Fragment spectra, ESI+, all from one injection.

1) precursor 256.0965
182.096 299 (C13H12N+ loss of C2H2O3); 210.091 289 (C14H12NO+ loss of CH2O2); 228.102 999 (C14H14NO2+ loss of CO); 256.095 62 (C15H14NO3+ (precursor))
Call: C15H14NO3+; most likely C15H13NO3 as [M+H]+. No structure assigned. (p = 0.80). It comes off at 12.1 min.
Ranked candidates for C15H13NO3 [M+H]+: O=Cc1ccc2n1C(Cc1ccccc1)C(=O)OC2: 0.31; not listed: 0.69

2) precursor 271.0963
211.075 999 (C14H11O2+ loss of C2H4O2); 253.086 441 (C16H13O3+ loss of H2O); 253.195 42; 271.096 597 (C16H15O4+ (precursor))
Call: The ion is C16H15O4+. (p = 0.98). It comes off at 12.1 min.

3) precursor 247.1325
119.086 163 (C9H11+ loss of C6H8O3); 133.101 402 (C10H13+ loss of C5H6O3); 149.060 183 (C9H9O2+ loss of C6H10O); 173.097 158 (C12H13O+ loss of C3H6O2); 187.111 279 (C13H15O+ loss of C2H4O2); 191.070 188 (C11H11O3+ loss of C4H8); 201.127 336 (C14H17O+ loss of CH2O2); 219.101 202 (C13H15O3+ loss of C2H4); 229.122 434 (C15H17O2+ loss of H2O); 247.132 999 (C15H19O3+ (precursor))
Call: The ion is C15H19O3+. (p = 1.00). It comes off at 12.1 min.

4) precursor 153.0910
55.054 91 (C4H7+ loss of C5H6O2); 57.034 125 (C3H5O+ loss of C6H8O); 69.070 89 (C5H9+ loss of C4H4O2); 83.049 80 (C5H7O+ loss of C4H6O); 107.085 98 (C8H11+ loss of CH2O2); 109.101 50 (C8H13+ loss of CO2); 111.044 999 (C6H7O2+ loss of C3H6); 125.096 48 (C8H13O+ loss of CO); 135.117 94; 153.091 160 (C9H13O2+ (precursor))
Call: The ion is C9H13O2+. (p = 1.00). It comes off at 12.1 min.
Ranked candidates: 2-Isopropyl-1,4-benzenediol, CC(C)c1cc(O)ccc1O as [M+H]+: 0.07; 4-hydroxybut-2-enyl 3-methylbut-2-enoate, CC(C)=CC(=O)OCC=CCO as [M+H-H2O]+: 0.03; not listed: 0.90

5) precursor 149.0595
79.054 133 (C6H7+ loss of C3H2O2); 93.070 50 (C7H9+ loss of C2O2); 95.049 39; 103.054 125 (C8H7+ loss of CH2O2); 105.070 999 (C8H9+ loss of CO2); 107.049 111 (C7H7O+ loss of C2H2O); 107.085 41; 121.028 133 (C7H5O2+ loss of C2H4); 131.049 286 (C9H7O+ loss of H2O); 149.060 339 (C9H9O2+ (precursor))
Call: The ion is C9H9O2+. (p = 1.00). It comes off at 12.1 min.

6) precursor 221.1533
81.070 114 (C6H9+ loss of C8H12O2); 93.070 141 (C7H9+ loss of C7H12O2); 119.086 146 (C9H11+ loss of C5H10O2); 133.101 130 (C10H13+ loss of C4H8O2); 161.132 173 (C12H17+ loss of C2H4O2); 175.148 219 (C13H19+ loss of CH2O2); 185.133 127 (C14H17+ loss of 2 H2O); 193.158 278 (C13H21O+ loss of CO); 203.143 337 (C14H19O+ loss of H2O); 221.153 999 (C14H21O2+ (precursor))
Call: The ion is C14H21O2+. (p = 1.00). It comes off at 12.1 min.

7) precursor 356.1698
83.085 116 (C6H11+); 126.091 999 (C7H12NO+); 153.055 48 (C8H9O3+); 171.065 130 (C8H11O4+ loss of C9H15NO3); 180.099 78; 186.113 186 (C9H16NO3+ loss of C8H10O4); 213.076 119 (C10H13O5+ loss of C7H13NO2); 296.149 362 (C15H22NO5+ loss of C2H4O2); 314.159 62 (C15H24NO6+ loss of C2H2O); 356.171 243 (C17H26NO7+ (precursor))
Call: The ion is C17H26NO7+. (p = 0.94). It comes off at 12.2 min.

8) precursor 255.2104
92.081 27; 95.086 32 (C7H11+ loss of C12H16); 121.101 34 (C9H13+ loss of C10H14); 145.101 71 (C11H13+ loss of C8H14); 147.117 137 (C11H15+ loss of C8H12); 159.116 113 (C12H15+ loss of C7H12); 161.133 27 (C12H17+ loss of C7H10); 173.132 45 (C13H17+ loss of C6H10); 199.147 28; 255.210 999 (C19H27+ (precursor))
Call: The ion is C19H27+. (p = 1.00). It comes off at 12.2 min.

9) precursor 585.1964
161.060 105 (C10H9O2+); 203.070 240 (C12H11O3+); 221.080 223 (C12H13O4+); 283.096 158 (C17H15O4+); 301.106 923 (C17H17O5+); 311.090 74; 325.107 767 (C19H17O5+); 326.115 134 (C19H18O5+•); 343.117 999 (C19H19O6+); 371.113 100 (C20H19O7+)
Call: Ion formula probably C30H33O12+. (p = 0.73). It comes off at 12.2 min.

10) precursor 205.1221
105.070 35; 107.049 118 (C7H7O+ loss of C6H10O); 117.070 103 (C9H9+ loss of C4H8O2); 119.086 60 (C9H11+ loss of C4H6O2); 149.024 71; 159.117 552 (C12H15+ loss of CH2O2); 163.075 999 (C10H11O2+ loss of C3H6); 177.091 85 (C11H13O2+ loss of C2H4); 205.122 285 (C13H17O2+ (precursor))
Call: The ion is C13H17O2+. Likely class: Phenylpropanoic acids. (p = 1.00). It comes off at 12.2 min.

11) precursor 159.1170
55.055 57 (C4H7+ loss of C8H8); 55.935 28; 91.054 69 (C7H7+ loss of C5H8); 117.070 818 (C9H9+ loss of C3H6); 117.959 61; 131.086 134 (C10H11+ loss of C2H4); 131.118 122; 135.970 50; 144.094 27; 159.117 999 (C12H15+ (precursor))
Call: The ion is C12H15+. Possibly formed in the source. (p = 0.99). It comes off at 12.2 min.

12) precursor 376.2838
81.070 118 (C6H9+); 123.117 206 (C9H15+); 140.143 894 (C9H18N+); 182.154 591 (C11H20NO+ loss of C12H18O2); 217.159 270 (C15H21O+ loss of C8H17NO2); 274.143 210; 299.237 139 (C21H31O+ loss of C2H7NO2); 316.263 999 (C21H34NO+ loss of C2H4O2); 317.244 113; 358.274 183 (C23H36NO2+ loss of H2O)
Call: The ion is C23H38NO3+. (p = 0.91). It comes off at 12.2 min.

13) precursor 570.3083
255.210 100 (C19H27+); 353.178 152 (C19H29O4S+); 394.310 186 (C27H40NO+ loss of C2H8O7S); 412.321 840 (C27H42NO2+ loss of C2H6O6S); 430.332 141 (C27H44NO3+ loss of C2H4O5S); 463.250 195 (C26H39O5S+ loss of C3H9NO3); 472.342 272 (C29H46NO4+ loss of H2O4S); 492.278 161 (C27H42NO5S+ loss of C2H6O3); 510.288 932 (C27H44NO6S+ loss of C2H4O2); 570.309 999 (C29H48NO8S+ (precursor))
Call: C29H48NO8S+; most likely C29H47NO8S as [M+H]+. No structure assigned. (p = 0.96). It comes off at 12.3 min.

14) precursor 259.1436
122.060 23 (C7H8NO+ loss of C8H11NO); 138.091 14; 189.103 53 (C11H13N2O+ loss of C4H6O); 203.118 14; 214.122 31 (C14H16NO+ loss of CH3NO); 216.139 48 (C14H18NO+ loss of HNCO); 230.104 24; 231.149 431 (C14H19N2O+ loss of CO); 242.116 21; 259.143 999 (C15H19N2O2+ (precursor))
Call: Ion formula probably C15H19N2O2+. (p = 0.73). It comes off at 12.3 min.

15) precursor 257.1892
107.086 41 (C8H11+ loss of C10H14O); 135.080 41 (C9H11O+ loss of C9H14); 141.070 44 (C11H9+ loss of C7H16O); 149.096 42 (C10H13O+ loss of C8H12); 155.085 125 (C12H11+ loss of C6H14O); 211.148 261 (C16H19+ loss of C2H6O); 227.180 76 (C17H23+ loss of CH2O); 229.195 200 (C17H25+ loss of CO); 239.180 195 (C18H23+ loss of H2O); 257.190 999 (C18H25O+ (precursor))
Call: The ion is C18H25O+. (p = 1.00). It comes off at 12.3 min.

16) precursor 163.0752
91.054 213 (C7H7+ loss of C3H4O2); 93.070 196 (C7H9+ loss of C3H2O2); 107.049 999 (C7H7O+ loss of C3H4O); 107.086 172 (C8H11+ loss of C2O2); 116.966 150; 117.070 227 (C9H9+ loss of CH2O2); 119.086 305 (C9H11+ loss of CO2); 139.982 239; 145.101 146; 163.075 618 (C10H11O2+ (precursor))
Call: The ion is C10H11O2+. (p = 1.00). It comes off at 12.3 min.

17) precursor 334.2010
74.096 124 (C4H12N+); 123.044 227 (C7H7O2+); 149.060 273 (C9H9O2+ loss of C10H19NO2); 168.138 363 (C10H18NO+ loss of C9H10O3); 175.075 157 (C11H11O2+ loss of C8H17NO2); 194.154 270 (C12H20NO+ loss of C7H8O3); 215.106 149 (C14H15O2+ loss of C5H13NO2); 243.102 143; 316.190 259 (C19H26NO3+ loss of H2O); 334.200 999 (C19H28NO4+ (precursor))
Call: C19H28NO4+; most likely C19H27NO4 as [M+H]+. No structure assigned. (p = 0.81). It comes off at 12.3 min.
Ranked candidates for C19H27NO4 [M+H]+: CC(C)CNC(=O)C=CC=CCC(O)CCc1ccc(O)c(O)c1 (in silico): 0.17; not listed: 0.83

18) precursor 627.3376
150.091 105 (C9H12NO+); 166.086 76 (C9H12NO2+); 168.102 238 (C9H14NO2+); 273.159 134 (C16H21N2O2+); 275.175 160 (C16H23N2O2+); 291.170 999 (C16H23N2O3+); 293.186 306 (C16H25N2O3+)
Call: The ion is C33H47N4O8+. (p = 0.93). It comes off at 12.3 min.

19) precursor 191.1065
91.054 36; 107.049 93 (C7H7O+ loss of C5H8O); 117.070 335 (C9H9+ loss of C3H6O2); 119.085 34; 131.086 40; 145.101 999 (C11H13+ loss of CH2O2); 163.075 431 (C10H11O2+ loss of C2H4); 173.096 59 (C12H13O+ loss of H2O); 173.133 47; 191.107 763 (C12H15O2+ (precursor))
Call: The ion is C12H15O2+. Possibly formed in the source. (p = 1.00). It comes off at 12.4 min.

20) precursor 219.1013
145.101 141 (C11H13+ loss of C2H2O3); 155.086 67 (C12H11+ loss of CH2O2 + H2O); 159.117 17; 163.075 216 (C10H11O2+ loss of C3H4O); 173.096 267 (C12H13O+ loss of CH2O2); 173.133 18; 191.107 260 (C12H15O2+ loss of CO); 191.143 14; 201.127 23; 219.101 999 (C13H15O3+ (precursor))
Call: The ion is C13H15O3+. (p = 1.00). It comes off at 12.4 min.

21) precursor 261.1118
105.070 99 (C8H9+ loss of C7H8O4); 113.060 44 (C6H9O2+ loss of C9H8O2); 121.065 34; 131.049 90 (C9H7O+ loss of C6H10O3); 132.057 38; 149.060 999 (C9H9O2+ loss of C6H8O2); 233.156 34; 243.102 73 (C15H15O3+ loss of H2O); 261.109 134 (C15H17O4+ (precursor))
Call: The ion is C15H17O4+. (p = 1.00). It comes off at 12.4 min.

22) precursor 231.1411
55.054 69 (C4H7+ loss of C8H16O2S); 61.011 67 (C2H5S+ loss of C10H18O2); 69.070 137 (C5H9+ loss of C7H14O2S); 81.070 98 (C6H9+ loss of C6H14O2S); 83.086 271 (C6H11+ loss of C6H12O2S); 97.101 100 (C7H13+ loss of C5H10O2S); 147.116 53 (C11H15+ loss of CH8O2S); 149.133 91 (C11H17+ loss of CH6O2S); 203.146 119 (C11H23OS+ loss of CO); 231.141 999 (C12H23O2S+ (precursor))
Call: The ion is C12H23O2S+. (p = 1.00). It comes off at 12.4 min.

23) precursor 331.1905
109.101 66 (C8H13+); 126.091 62; 147.044 77 (C9H7O2+ loss of C11H20O2); 285.184 391 (C19H25O2+ loss of CH2O2); 295.169 99 (C20H23O2+ loss of 2 H2O); 303.195 63 (C19H27O3+ loss of CO); 313.118 141; 313.180 135 (C20H25O3+ loss of H2O); 313.215 109; 331.190 999 (C20H27O4+ (precursor))
Call: The ion is C20H27O4+. (p = 0.99). It comes off at 12.4 min.

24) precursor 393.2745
70.065 845 (C4H8N+); 87.092 596 (C4H11N2+); 88.076 115 (C4H10NO+); 243.174 121 (C17H23O+ loss of C5H14N2O3); 271.169 114; 328.227 219 (C21H30NO2+ loss of CH7NO2); 357.253 530 (C22H33N2O2+ loss of 2 H2O); 375.216 118; 375.263 999 (C22H35N2O3+ loss of H2O); 393.275 362 (C22H37N2O4+ (precursor))
Call: C22H37N2O4+; most likely C22H36N2O4 as [M+H]+. No structure assigned. (p = 0.82). It comes off at 12.4 min.

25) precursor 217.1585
81.070 61 (C6H9+ loss of C9H12O); 91.054 55 (C7H7+ loss of C8H14O); 117.070 60 (C9H9+ loss of C6H12O); 119.085 101 (C9H11+ loss of C6H10O); 129.070 70 (C10H9+ loss of C5H12O); 131.086 97 (C10H11+ loss of C5H10O); 133.101 56 (C10H13+ loss of C5H8O); 157.102 66 (C12H13+ loss of C3H8O); 199.148 150 (C15H19+ loss of H2O); 217.159 999 (C15H21O+ (precursor))
Call: The ion is C15H21O+. (p = 1.00). It comes off at 12.4 min.

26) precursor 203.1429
67.054 89 (C5H7+ loss of C9H12O); 79.054 110 (C6H7+ loss of C8H12O); 91.054 116 (C7H7+ loss of C7H12O); 93.070 108 (C7H9+ loss of C7H10O); 105.070 106 (C8H9+ loss of C6H10O); 107.049 182 (C7H7O+ loss of C7H12); 129.070 103 (C10H9+ loss of C4H10O); 143.085 109 (C11H11+ loss of C3H8O); 185.133 211 (C14H17+ loss of H2O); 203.143 999 (C14H19O+ (precursor))
Call: The ion is C14H19O+. (p = 1.00). It comes off at 12.4 min.

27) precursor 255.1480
81.070 26 (C6H9+ loss of C10H10N2O); 121.101 22 (C9H13+ loss of C7H6N2O); 130.065 166 (C9H8N+ loss of C7H11NO); 138.092 38 (C8H12NO+ loss of C8H7N); 159.117 22 (C12H15+ loss of C4H4N2O); 185.107 290 (C12H13N2+ loss of C4H6O); 199.123 251 (C13H15N2+ loss of C3H4O); 214.122 25 (C14H16NO+ loss of C2H3N); 227.155 21; 255.149 999 (C16H19N2O+ (precursor))
Call: The ion is C16H19N2O+. (p = 0.99). It comes off at 12.4 min.

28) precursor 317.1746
71.085 688 (C5H11+); 81.034 663 (C5H5O+); 99.080 859 (C6H11O+); 109.101 757 (C8H13+); 137.059 889 (C8H9O2+ loss of C11H16O2); 177.091 754 (C11H13O2+ loss of C8H12O2); 193.123 908 (C12H17O2+ loss of C7H8O2); 203.143 999 (C14H19O+ loss of C5H6O3); 299.238 829; 317.174 720 (C19H25O4+ (precursor))
Call: The ion is C19H25O4+. (p = 1.00). It comes off at 12.5 min.

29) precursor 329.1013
133.065 246 (C9H9O+ loss of C9H8O5); 179.033 94 (C9H7O4+ loss of C9H10O2); 191.034 651 (C10H7O4+ loss of C8H10O2); 217.049 53 (C12H9O4+ loss of C6H8O2); 253.195 115; 254.203 208; 311.091 964 (C18H15O5+ loss of H2O); 311.124 42; 311.201 54; 329.102 999 (C18H17O6+ (precursor))
Call: C18H17O6+; most likely C18H16O6 as [M+H]+. No structure assigned. (p = 0.94). It comes off at 12.5 min.

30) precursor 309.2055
97.101 174 (C7H13+); 107.085 187 (C8H11+); 121.101 686 (C9H13+ loss of C9H16O4); 125.096 400 (C8H13O+ loss of C10H16O3); 126.091 246; 189.113 344 (C9H17O4+ loss of C9H12); 193.122 184 (C12H17O2+ loss of C6H12O2); 273.184 852 (C18H25O2+ loss of 2 H2O); 291.196 767 (C18H27O3+ loss of H2O); 309.205 999 (C18H29O4+ (precursor))
Call: The ion is C18H29O4+. (p = 0.95). It comes off at 12.5 min.

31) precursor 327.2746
152.143 36 (C10H18N+ loss of C7H17N3O2); 170.154 45 (C10H20NO+ loss of C7H15N3O); 189.113 29; 212.176 157 (C11H22N3O+ loss of C6H13NO); 267.243 61 (C16H31N2O+ loss of CH4N2O); 268.227 91 (C16H30NO2+ loss of CH5N3); 273.185 38; 291.195 34; 310.249 120 (C17H32N3O2+ loss of NH3); 327.275 999 (C17H35N4O2+ (precursor))
Call: C17H35N4O2+; most likely C17H34N4O2 as [M+H]+. No structure assigned. (p = 0.93). It comes off at 12.5 min.

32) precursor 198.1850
83.086 315 (C6H11+ loss of C6H13NO); 97.065 134 (C6H9O+ loss of C6H15N); 97.101 264 (C7H13+ loss of C5H11NO); 100.076 113 (C5H10NO+ loss of C7H14); 107.086 133 (C8H11+ loss of C4H13NO); 114.091 108 (C6H12NO+ loss of C6H12); 121.101 130 (C9H13+ loss of C3H11NO); 163.148 591 (C12H19+ loss of H2O + NH3); 181.158 360 (C12H21O+ loss of NH3); 198.185 999 (C12H24NO+ (precursor))
Call: The ion is C12H24NO+. (p = 1.00). It comes off at 12.6 min.

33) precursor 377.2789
72.081 314 (C4H10N+); 121.102 85 (C9H13+); 225.164 67; 243.174 135 (C17H23O+ loss of C5H14N2O2); 253.159 72; 271.169 143; 288.196 101 (C18H26NO2+ loss of C4H11NO); 342.242 353 (C22H32NO2+ loss of H2O + NH3); 359.269 999 (C22H35N2O2+ loss of H2O); 377.280 312 (C22H37N2O3+ (precursor))
Call: Ion formula probably C22H37N2O3+. (p = 0.63). It comes off at 12.6 min.

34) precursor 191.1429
95.086 66 (C7H11+ loss of C6H8O); 107.086 203 (C8H11+ loss of C5H8O); 109.101 271 (C8H13+ loss of C5H6O); 131.085 109 (C10H11+ loss of C3H8O); 135.081 316 (C9H11O+ loss of C4H8); 145.101 181 (C11H13+ loss of C2H6O); 149.133 53 (C11H17+ loss of C2H2O); 163.112 76 (C11H15O+ loss of C2H4); 173.133 274 (C13H17+ loss of H2O); 191.143 999 (C13H19O+ (precursor))
Call: The ion is C13H19O+. (p = 1.00). It comes off at 12.6 min.
Ranked candidates for C13H18O [M+H]+: 4-(2,6,6-trimethylcyclohex-2-en-1-ylidene)but-3-en-2-one, CC(=O)C=C=C1C(C)=CCCC1(C)C: 0.25; 4-(6,6-dimethyl-2-bicyclo[3.1.1]hept-2-enyl)but-3-en-2-one, CC(=O)C=CC1=CCC2CC1C2(C)C: 0.07; 6,10-dimethylundeca-3,5,7,9-tetraen-2-one, CC(=O)C=CC=C(C)C=CC=C(C)C: 0.04; CC(=O)C=CC1=C(C)CC2C1C2(C)C: 0.04; not listed: 0.60

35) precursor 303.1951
81.070 70 (C6H9+); 117.070 80 (C9H9+ loss of C10H18O3); 159.117 65 (C12H15+ loss of C7H12O3); 199.148 214 (C15H19+ loss of C4H8O3); 227.143 251 (C16H19O+ loss of C3H8O2); 239.179 308 (C18H23+ loss of CH2O2 + H2O); 245.154 126 (C16H21O2+ loss of C3H6O); 257.190 999 (C18H25O+ loss of CH2O2); 285.185 593 (C19H25O2+ loss of H2O); 303.195 676 (C19H27O3+ (precursor))
Call: The ion is C19H27O3+. (p = 1.00). It comes off at 12.6 min.

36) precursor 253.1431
81.070 85 (C6H9+ loss of C8H12O4); 109.101 53 (C8H13+ loss of C6H8O4); 116.062 51; 137.060 999 (C8H9O2+ loss of C6H12O2); 145.102 48 (C11H13+ loss of C3H8O4); 147.116 45 (C11H15+ loss of C3H6O4); 217.122 85 (C14H17O2+ loss of 2 H2O); 235.132 145; 235.169 87; 253.141 99 (C14H21O4+ (precursor))
Call: C14H21O4+; most likely C14H20O4 as [M+H]+. No structure assigned. (p = 0.95). It comes off at 12.7 min.
Ranked candidates for C14H20O4 [M+H]+: 7-(3-hydroxy-5-methoxyphenyl)heptanoic acid, COc1cc(O)cc(CCCCCCC(=O)O)c1: 0.08; COc1cc(CCCCCCC(=O)O)ccc1O (in silico): 0.03; not listed: 0.89

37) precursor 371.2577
123.081 68 (C8H11O+); 159.117 71 (C12H15+); 175.112 74; 211.148 59 (C16H19+ loss of C8H16O3); 307.242 65 (C23H31+ loss of CH2O2 + H2O); 317.226 67 (C24H29+ loss of 3 H2O); 325.252 65 (C23H33O+ loss of CH2O2); 335.237 208 (C24H31O+ loss of 2 H2O); 353.247 776 (C24H33O2+ loss of H2O); 371.258 999 (C24H35O3+ (precursor))
Call: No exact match. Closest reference: 12-Ketolithocholic acid, CC(CCC(=O)O)C1CCC2C3CCC4CC(O)CCC4(C)C3CC(=O)C12C ([M+H-H2O]+ 373.2737), shifted by -2.0157 (-H2). That gives C24H35O3+. Treat the relationship as a lead only. It comes off at 12.7 min.

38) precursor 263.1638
81.034 965 (C5H5O+ loss of C11H18O2); 81.070 201 (C6H9+ loss of C10H14O3); 95.086 206 (C7H11+ loss of C9H12O3); 119.086 212 (C9H11+ loss of C7H12O3); 121.065 268 (C8H9O+ loss of C8H14O2); 145.101 248 (C11H13+ loss of C5H10O3); 185.133 239 (C14H17+ loss of C2H6O3); 199.148 250 (C15H19+ loss of CH2O2 + H2O); 245.154 414 (C16H21O2+ loss of H2O); 263.164 999 (C16H23O3+ (precursor))
Call: The ion is C16H23O3+. (p = 1.00). It comes off at 12.7 min.

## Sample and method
Species: Homo sapiens
Method: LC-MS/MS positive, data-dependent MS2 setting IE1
Extract: lyophilized
Treatment: omnivore diet
Material: stool
Dataset: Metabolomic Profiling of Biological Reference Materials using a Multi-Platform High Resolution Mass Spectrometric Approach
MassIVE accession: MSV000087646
